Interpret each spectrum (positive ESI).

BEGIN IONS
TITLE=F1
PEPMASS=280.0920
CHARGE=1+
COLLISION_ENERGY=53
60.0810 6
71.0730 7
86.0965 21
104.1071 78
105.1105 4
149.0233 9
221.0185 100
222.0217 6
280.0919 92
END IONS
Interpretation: Putatively Glycero-3-phosphocholine (C8H20NO6P, [M+Na]+): C[N+](C)(C)CCOP(=O)([O-])OCC(O)CO Regioisomers cannot be ruled out by MS2. Compound class: Lipids and lipid-like molecules > Glycerophospholipids. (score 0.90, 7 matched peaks). RT = 13.4 min

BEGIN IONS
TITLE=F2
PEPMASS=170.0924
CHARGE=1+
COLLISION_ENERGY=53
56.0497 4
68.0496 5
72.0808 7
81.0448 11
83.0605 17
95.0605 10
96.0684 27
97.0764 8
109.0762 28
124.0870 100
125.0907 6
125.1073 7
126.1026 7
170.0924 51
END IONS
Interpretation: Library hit: 1-Methyl-L-histidine; C7H11N3O2; [M+H]+; Cn1cnc(CC(N)C(=O)O)c1. The spectrum does not separate it from alpha-Methylhistidine (CC(N)(Cc1c[nH]cn1)C(=O)O). Belongs to Organic acids and derivatives > Carboxylic acids and derivatives. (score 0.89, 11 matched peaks). RT = 13.1 min

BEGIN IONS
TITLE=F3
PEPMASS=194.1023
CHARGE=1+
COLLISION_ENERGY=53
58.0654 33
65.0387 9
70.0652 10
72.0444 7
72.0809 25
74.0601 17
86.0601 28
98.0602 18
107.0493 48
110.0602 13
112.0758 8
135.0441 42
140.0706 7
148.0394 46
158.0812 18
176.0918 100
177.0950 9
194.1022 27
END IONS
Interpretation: Likely formula C7H15NO5 ([M+H]+, ion C7H16NO5+). Likely class: Organooxygen compounds. RT = 13.2 min

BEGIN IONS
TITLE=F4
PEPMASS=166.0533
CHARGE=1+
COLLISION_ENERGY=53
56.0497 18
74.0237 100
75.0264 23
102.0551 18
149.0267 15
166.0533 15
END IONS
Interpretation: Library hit: Methionine sulfoxide; C5H11NO3S; [M+H]+; S(C)(=O)CCC(N)C(=O)O. Belongs to Carboxylic acids and derivatives. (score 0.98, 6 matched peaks). RT = 13.3 min

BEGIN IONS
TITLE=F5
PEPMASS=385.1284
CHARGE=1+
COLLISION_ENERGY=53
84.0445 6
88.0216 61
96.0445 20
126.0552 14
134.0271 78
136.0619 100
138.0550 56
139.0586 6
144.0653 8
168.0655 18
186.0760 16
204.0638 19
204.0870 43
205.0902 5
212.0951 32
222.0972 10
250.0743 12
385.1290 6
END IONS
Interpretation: Fragments: 138.0550 C7H8NO2+, 136.0619 C5H6N5+, 134.0271 C4H8NO2S+, 88.0216 C3H6NS+. [M+H]+ of C14H20N6O5S: S-adenosylhomocysteine, Nc1ncnc2c1ncn2C1OC(CSCCC(N)C(=O)O)C(O)C1O, or an isomer much like it. Likely class: 5'-deoxyribonucleosides. RT = 13.0 min.
Structure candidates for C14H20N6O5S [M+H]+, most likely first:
S-adenosylhomocysteine, Nc1ncnc2c1ncn2C1OC(CSCCC(N)C(=O)O)C(O)C1O 0.50
Nc1ccnc2c1nnn2C1OC(CSCCC(N)C(=O)O)C(O)C1O 0.11
Nc1ncnc2c1ncn2C1OC(C(O)SCCC(N)C(=O)O)CC1O 0.05
something else 0.34

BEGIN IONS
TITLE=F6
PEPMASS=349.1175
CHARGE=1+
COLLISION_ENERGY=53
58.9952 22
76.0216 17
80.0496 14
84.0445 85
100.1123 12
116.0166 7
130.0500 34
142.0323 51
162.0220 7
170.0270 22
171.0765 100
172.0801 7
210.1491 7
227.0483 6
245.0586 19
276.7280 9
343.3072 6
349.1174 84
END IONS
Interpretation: Likely formula C12H20N4O6S ([M+H]+, ion C12H21N4O6S+). Likely class: Carboxylic acids and derivatives. RT = 13.2 min

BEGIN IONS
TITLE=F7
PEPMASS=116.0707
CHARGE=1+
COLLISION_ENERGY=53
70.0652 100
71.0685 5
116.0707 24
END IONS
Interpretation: Composition C5H10NO2+; not identified further. Likely class: Carboxylic acids and derivatives. May be an in-source fragment. RT = 13.1 min

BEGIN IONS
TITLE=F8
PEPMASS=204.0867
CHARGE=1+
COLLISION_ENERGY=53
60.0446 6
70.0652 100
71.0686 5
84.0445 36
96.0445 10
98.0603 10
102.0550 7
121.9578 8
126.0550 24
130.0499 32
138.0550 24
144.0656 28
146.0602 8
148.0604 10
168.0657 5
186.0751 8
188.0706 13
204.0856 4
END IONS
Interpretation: Likely formula C8H13NO5 ([M+H]+, ion C8H14NO5+). RT = 13.2 min.
Structure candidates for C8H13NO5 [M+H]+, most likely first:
2-(propanoylamino)pentanedioic acid, CCC(=O)NC(CCC(=O)O)C(=O)O 0.10
CC(=O)NC1C2OCC(O2)C(O)C1O 0.05
N2-Acetyl-aminoadipate, CC(=O)NC(CCCC(=O)O)C(=O)O 0.04
something else 0.81

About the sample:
Instrument: Thermo Q Exactive Orbitrap
Study design: Ovarian cancer cell lines OVCAR-5 and CaOV3 and their carboplatin-resistant derivatives were compared by untargeted metabolomics to find features of chemoresistance. Media-only controls, extraction blanks and pooled QCs were also run.
Run details: method: MS/MS positive mode; run type: pooled QC; chromatography: HILIC; SeQuant ZIC-pHILIC (150 x 4.2 mm, 5 um); material: Cultured cells
Title: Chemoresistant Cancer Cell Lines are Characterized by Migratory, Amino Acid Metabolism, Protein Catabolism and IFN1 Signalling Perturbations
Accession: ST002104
